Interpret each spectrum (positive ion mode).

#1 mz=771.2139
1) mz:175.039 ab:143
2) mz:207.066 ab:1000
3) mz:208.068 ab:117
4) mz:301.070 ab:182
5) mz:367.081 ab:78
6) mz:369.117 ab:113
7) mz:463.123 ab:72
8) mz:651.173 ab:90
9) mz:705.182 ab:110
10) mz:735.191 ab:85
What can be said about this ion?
Ion formula C37H39O18+; adduct and structure open. Observed at 3.5 min.
Peak formulas, by exact mass: 175.039 C10H7O3+; 207.066 C11H11O4+; 367.081 C20H15O7+; 463.123 C22H23O11+; 651.173 C33H31O14+; 705.182 C36H33O15+ loss of CH6O3

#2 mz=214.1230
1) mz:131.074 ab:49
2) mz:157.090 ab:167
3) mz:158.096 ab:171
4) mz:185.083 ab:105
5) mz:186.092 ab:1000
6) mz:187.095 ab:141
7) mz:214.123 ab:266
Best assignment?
Ion C14H16NO+, likely [M+H]+ of C14H15NO; structure open. Observed at 3.6 min.
Peak formulas, by exact mass: 157.090 C11H11N+•; 185.083 C12H11NO+•; 186.092 C12H12NO+ loss of C2H4; 214.123 precursor

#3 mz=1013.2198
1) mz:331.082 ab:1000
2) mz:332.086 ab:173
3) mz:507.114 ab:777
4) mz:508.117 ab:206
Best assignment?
Ion formula C46H45O26+; adduct and structure open. Observed at 3.7 min.
Peak formulas, by exact mass: 331.082 C17H15O7+; 507.114 C23H23O13+

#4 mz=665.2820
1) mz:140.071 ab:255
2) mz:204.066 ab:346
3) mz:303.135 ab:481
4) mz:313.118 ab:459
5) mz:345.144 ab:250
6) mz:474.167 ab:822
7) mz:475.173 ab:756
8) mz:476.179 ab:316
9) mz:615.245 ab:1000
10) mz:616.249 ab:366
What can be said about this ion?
Ion C34H41N4O10+, likely [M+H]+ of C34H40N4O10; structure open. Class: Tetrapyrroles and derivatives. Observed at 3.8 min.
Peak formulas, by exact mass: 140.071 C7H10NO2+; 204.066 C11H10NO3+; 303.135 C16H19N2O4+; 313.118 C17H17N2O4+; 474.167 C26H24N3O6+; 475.173 C23H27N2O9+; 615.245 C33H35N4O8+ loss of CH6O2

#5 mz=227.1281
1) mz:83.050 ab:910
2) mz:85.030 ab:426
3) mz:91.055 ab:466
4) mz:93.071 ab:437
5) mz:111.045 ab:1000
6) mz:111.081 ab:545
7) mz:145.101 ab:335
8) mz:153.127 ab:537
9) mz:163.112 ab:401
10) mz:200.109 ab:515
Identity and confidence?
Ion C12H19O4+, likely [M+H]+ of C12H18O4; structure open. Observed at 3.8 min.
Peak formulas, by exact mass: 83.050 C5H7O+; 91.055 C7H7+; 93.071 C7H9+; 111.045 C6H7O2+; 111.081 C7H11O+; 145.101 C11H13+ loss of CH6O4; 153.127 C10H17O+ loss of C2H2O3; 163.112 C11H15O+ loss of CH2O2 + H2O

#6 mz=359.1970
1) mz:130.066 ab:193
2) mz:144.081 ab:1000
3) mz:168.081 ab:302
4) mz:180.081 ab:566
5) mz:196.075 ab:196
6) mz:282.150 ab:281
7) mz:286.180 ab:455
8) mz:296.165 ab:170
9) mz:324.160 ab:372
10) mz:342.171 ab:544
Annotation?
Ion C20H27N2O4+, likely [M+H]+ of C20H26N2O4; structure open. Observed at 3.9 min.
Candidates for C20H26N2O4 [M+H]+, with the chance of each: O=C(O)CCCCCCCC1NC(C(=O)O)Cc2c1[nH]c1ccccc21 (in silico), p=0.15; none of these, p=0.85
Peak formulas, by exact mass: 130.066 C9H8N+; 144.081 C10H10N+; 168.081 C12H10N+; 180.081 C13H10N+; 282.150 C18H20NO2+ loss of C2H7NO2; 286.180 C18H24NO2+ loss of C2H3NO2; 296.165 C19H22NO2+ loss of CH5NO2; 324.160 C20H22NO3+ loss of H2O + NH3; 342.171 C20H24NO4+ loss of NH3

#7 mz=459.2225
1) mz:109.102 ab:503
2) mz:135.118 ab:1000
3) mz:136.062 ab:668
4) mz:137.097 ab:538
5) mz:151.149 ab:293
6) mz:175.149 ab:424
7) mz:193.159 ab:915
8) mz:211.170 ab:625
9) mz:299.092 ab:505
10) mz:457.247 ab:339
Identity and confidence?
Ion formula C22H35O10+; adduct and structure open. Observed at 3.9 min.
Peak formulas, by exact mass: 109.102 C8H13+; 135.118 C10H15+; 137.097 C9H13O+; 151.149 C11H19+; 175.149 C13H19+; 193.159 C13H21O+; 211.170 C13H23O2+

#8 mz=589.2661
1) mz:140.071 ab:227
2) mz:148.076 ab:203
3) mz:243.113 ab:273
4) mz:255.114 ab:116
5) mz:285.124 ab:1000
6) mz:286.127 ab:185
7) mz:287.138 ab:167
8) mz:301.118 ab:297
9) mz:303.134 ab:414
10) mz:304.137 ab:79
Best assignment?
Ion formula C32H37N4O7+; adduct and structure open. Class: Tetrapyrroles and derivatives. Observed at 4.0 min.
Peak formulas, by exact mass: 140.071 C7H10NO2+; 148.076 C9H10NO+; 243.113 C14H15N2O2+; 255.114 C15H15N2O2+; 285.124 C16H17N2O3+; 301.118 C16H17N2O4+; 303.134 C16H19N2O4+

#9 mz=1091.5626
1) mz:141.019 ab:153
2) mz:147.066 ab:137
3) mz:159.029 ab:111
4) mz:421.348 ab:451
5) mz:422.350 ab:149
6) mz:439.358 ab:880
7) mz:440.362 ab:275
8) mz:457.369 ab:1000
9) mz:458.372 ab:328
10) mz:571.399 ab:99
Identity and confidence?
Ion C53H87O23+, likely [M+H]+ of C53H86O23; structure open. Observed at 4.2 min.
Candidates for C53H86O23 [M+H]+, with the chance of each: Kudzusaponin SA3, CC1OC(OC2C(OC3C(OC4CCC5(C)C(CCC6(C)C5CC=C5C7CC(C)(C)C(O)C(OC8OCC(O)C(O)C8O)C7(C)CCC56C)C4(C)CO)OC(C(=O)O)C(O)C3O)OC(CO)C(O)C2O)C(O)C(O)C1O, p=0.16; none of these, p=0.84
Peak formulas, by exact mass: 141.019 C6H5O4+; 147.066 C6H11O4+; 159.029 C6H7O5+; 421.348 C30H45O+; 439.358 C30H47O2+; 457.369 C30H49O3+

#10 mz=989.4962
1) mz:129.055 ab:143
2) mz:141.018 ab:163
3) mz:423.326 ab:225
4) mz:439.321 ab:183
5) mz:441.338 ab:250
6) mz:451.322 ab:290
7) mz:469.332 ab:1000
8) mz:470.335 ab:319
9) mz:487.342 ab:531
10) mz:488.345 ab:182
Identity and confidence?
Ion C48H77O21+, likely [M+H]+ of C48H76O21; structure open. Observed at 4.3 min.
Peak formulas, by exact mass: 129.055 C6H9O3+; 141.018 C6H5O4+; 423.326 C29H43O2+; 439.321 C29H43O3+; 441.338 C29H45O3+; 451.322 C30H43O3+; 469.332 C30H45O4+; 487.342 C30H47O5+

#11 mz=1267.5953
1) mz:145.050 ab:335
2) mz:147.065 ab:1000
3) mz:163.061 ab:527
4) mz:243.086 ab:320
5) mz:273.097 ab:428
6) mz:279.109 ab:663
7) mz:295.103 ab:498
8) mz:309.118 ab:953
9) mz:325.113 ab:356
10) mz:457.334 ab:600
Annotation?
Ion formula C59H95O29+; adduct and structure open. Class: Prenol lipids. Observed at 4.4 min.
Peak formulas, by exact mass: 145.050 C6H9O4+; 147.065 C6H11O4+; 163.061 C6H11O5+; 273.097 C12H17O7+; 279.109 C11H19O8+; 295.103 C11H19O9+; 325.113 C12H21O10+; 457.334 C29H45O4+

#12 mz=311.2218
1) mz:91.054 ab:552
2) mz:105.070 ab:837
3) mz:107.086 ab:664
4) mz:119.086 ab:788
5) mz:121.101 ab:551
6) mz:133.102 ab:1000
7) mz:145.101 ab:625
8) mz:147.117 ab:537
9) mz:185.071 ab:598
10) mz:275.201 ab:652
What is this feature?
Ion formula C18H31O4+; adduct and structure open. Observed at 4.5 min.
Peak formulas, by exact mass: 91.054 C7H7+; 105.070 C8H9+; 107.086 C8H11+; 119.086 C9H11+; 121.101 C9H13+; 133.102 C10H13+; 145.101 C11H13+; 147.117 C11H15+; 275.201 C18H27O2+ loss of 2 H2O

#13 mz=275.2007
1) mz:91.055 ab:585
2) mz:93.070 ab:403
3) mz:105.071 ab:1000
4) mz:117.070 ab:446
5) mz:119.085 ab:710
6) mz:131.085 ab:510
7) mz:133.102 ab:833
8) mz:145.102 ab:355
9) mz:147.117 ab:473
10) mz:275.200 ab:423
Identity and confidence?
Ion formula C18H27O2+; adduct and structure open. Class: Fatty Acyls. May be an in-source fragment. Observed at 4.6 min.
Peak formulas, by exact mass: 91.055 C7H7+; 93.070 C7H9+; 105.071 C8H9+; 117.070 C9H9+; 119.085 C9H11+; 131.085 C10H11+; 133.102 C10H13+; 145.102 C11H13+; 147.117 C11H15+; 275.200 precursor

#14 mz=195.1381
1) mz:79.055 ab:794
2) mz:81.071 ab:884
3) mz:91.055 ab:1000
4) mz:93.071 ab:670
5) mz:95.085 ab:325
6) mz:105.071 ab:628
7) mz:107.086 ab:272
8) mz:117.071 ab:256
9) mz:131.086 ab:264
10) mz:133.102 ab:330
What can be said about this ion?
Ion formula C12H19O2+; adduct and structure open. Observed at 4.7 min.
Peak formulas, by exact mass: 79.055 C6H7+; 81.071 C6H9+; 91.055 C7H7+; 93.071 C7H9+; 95.085 C7H11+; 105.071 C8H9+ loss of C4H10O2; 107.086 C8H11+ loss of C4H8O2; 131.086 C10H11+ loss of C2H8O2; 133.102 C10H13+ loss of C2H6O2

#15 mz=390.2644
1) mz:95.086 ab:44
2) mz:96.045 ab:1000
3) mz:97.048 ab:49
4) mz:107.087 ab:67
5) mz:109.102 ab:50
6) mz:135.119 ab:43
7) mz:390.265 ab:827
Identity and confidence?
Ion formula C23H36NO4+; adduct and structure open. Observed at 4.8 min.
Peak formulas, by exact mass: 95.086 C7H11+; 96.045 C5H6NO+; 107.087 C8H11+; 109.102 C8H13+; 390.265 precursor

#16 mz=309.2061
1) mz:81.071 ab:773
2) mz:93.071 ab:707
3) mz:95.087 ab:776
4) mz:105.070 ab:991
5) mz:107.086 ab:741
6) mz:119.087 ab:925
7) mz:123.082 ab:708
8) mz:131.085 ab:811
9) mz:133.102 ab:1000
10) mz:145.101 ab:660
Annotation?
Ion formula C18H29O4+; adduct and structure open. Observed at 4.8 min.
Peak formulas, by exact mass: 81.071 C6H9+; 95.087 C7H11+; 105.070 C8H9+; 107.086 C8H11+; 119.087 C9H11+; 123.082 C8H11O+; 131.085 C10H11+; 133.102 C10H13+; 145.101 C11H13+

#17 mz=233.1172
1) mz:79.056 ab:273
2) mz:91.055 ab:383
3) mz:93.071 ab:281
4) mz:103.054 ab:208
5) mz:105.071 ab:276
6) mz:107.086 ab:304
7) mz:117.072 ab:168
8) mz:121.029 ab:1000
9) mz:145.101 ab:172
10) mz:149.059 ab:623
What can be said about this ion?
Ion formula C14H17O3+; adduct and structure open. Observed at 4.8 min.
Candidates for C14H16O3 [M+H]+, with the chance of each: fraxinellone, CC1=C2C(=O)OC(c3ccoc3)C2(C)CCC1, p=0.15; none of these, p=0.85
Peak formulas, by exact mass: 91.055 C7H7+; 93.071 C7H9+; 103.054 C8H7+; 107.086 C8H11+; 121.029 C7H5O2+; 145.101 C11H13+ loss of C3H4O3; 149.059 C9H9O2+ loss of C5H8O

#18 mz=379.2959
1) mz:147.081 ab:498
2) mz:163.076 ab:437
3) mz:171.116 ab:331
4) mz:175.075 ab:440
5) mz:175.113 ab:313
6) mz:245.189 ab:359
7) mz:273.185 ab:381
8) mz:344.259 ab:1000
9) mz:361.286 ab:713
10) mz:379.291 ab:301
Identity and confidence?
Tentative composition C22H39N2O3+. Observed at 4.9 min.
Peak formulas, by exact mass: 147.081 C10H11O+; 163.076 C10H11O2+; 175.075 C11H11O2+; 175.113 C12H15O+; 344.259 C22H34NO2+ loss of H2O + NH3; 361.286 C22H37N2O2+ loss of H2O

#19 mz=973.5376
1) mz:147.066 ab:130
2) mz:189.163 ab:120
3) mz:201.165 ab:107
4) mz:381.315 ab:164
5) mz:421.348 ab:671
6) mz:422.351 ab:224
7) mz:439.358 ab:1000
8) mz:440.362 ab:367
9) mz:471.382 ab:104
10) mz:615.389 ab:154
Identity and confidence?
Ion C49H81O19+, likely [M+H]+ of C49H80O19; structure open. Observed at 5.0 min.
Peak formulas, by exact mass: 147.066 C6H11O4+; 189.163 C14H21+; 201.165 C15H21+; 421.348 C30H45O+; 439.358 C30H47O2+; 615.389 C36H55O8+

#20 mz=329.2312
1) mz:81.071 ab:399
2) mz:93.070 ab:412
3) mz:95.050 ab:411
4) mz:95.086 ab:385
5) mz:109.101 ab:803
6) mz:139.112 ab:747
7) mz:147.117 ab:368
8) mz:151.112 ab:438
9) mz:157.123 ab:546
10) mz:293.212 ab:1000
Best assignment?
Ion formula C18H33O5+; adduct and structure open. Observed at 5.0 min.
Peak formulas, by exact mass: 81.071 C6H9+; 93.070 C7H9+; 95.050 C6H7O+; 95.086 C7H11+; 109.101 C8H13+; 139.112 C9H15O+; 147.117 C11H15+; 151.112 C10H15O+; 157.123 C9H17O2+; 293.212 C18H29O3+ loss of 2 H2O

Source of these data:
Source given for the study: Rhinoceros
Mass spectrometer: maXis
Preparation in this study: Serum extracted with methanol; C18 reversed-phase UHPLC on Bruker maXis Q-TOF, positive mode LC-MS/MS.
Study: SD Zoo - Rhino serum - 2020
